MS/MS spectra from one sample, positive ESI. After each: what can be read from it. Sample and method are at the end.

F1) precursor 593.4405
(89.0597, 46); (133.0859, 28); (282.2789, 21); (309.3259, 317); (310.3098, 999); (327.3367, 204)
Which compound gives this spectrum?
No annotation. RT 7.2 min.

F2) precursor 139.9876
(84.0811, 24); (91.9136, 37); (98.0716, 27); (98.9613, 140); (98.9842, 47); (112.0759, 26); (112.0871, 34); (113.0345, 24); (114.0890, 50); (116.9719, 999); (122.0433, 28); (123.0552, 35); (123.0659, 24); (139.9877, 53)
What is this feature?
No annotation. RT 7.0 min.

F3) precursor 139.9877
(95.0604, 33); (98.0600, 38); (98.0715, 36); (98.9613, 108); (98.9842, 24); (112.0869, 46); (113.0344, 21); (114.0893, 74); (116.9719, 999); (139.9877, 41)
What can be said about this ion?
Unknown. RT 7.2 min.

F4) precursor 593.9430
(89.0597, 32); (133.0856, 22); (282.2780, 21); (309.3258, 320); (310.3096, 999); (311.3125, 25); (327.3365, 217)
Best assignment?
No confident match or formula. RT 7.2 min.

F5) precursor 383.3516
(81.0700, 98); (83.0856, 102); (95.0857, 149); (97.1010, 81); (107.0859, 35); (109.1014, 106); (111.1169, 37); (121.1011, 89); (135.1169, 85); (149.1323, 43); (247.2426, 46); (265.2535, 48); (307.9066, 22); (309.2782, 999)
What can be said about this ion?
The ion is C24H47O3+. Likely class: Fatty Acyls. (p = 1.00). RT 7.1 min.
Assigned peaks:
  m/z 309.2782 C20H37O2+ (C4H10O lost)
  m/z 265.2535 C18H33O+
  m/z 149.1323 C11H17+
  m/z 135.1169 C10H15+
  m/z 121.1011 C9H13+
  m/z 109.1014 C8H13+
  m/z 97.1010 C7H13+
  m/z 95.0857 C7H11+
  m/z 83.0856 C6H11+
  m/z 81.0700 C6H9+

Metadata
Sample origin: Homo sapiens
Acquired on: Q Exactive
Clinical group: no disease reported
Extract: methanol-water (1:1)
Material: tooth powder
Method: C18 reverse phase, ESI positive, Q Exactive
Project: phase2 1000 teeth
Accession: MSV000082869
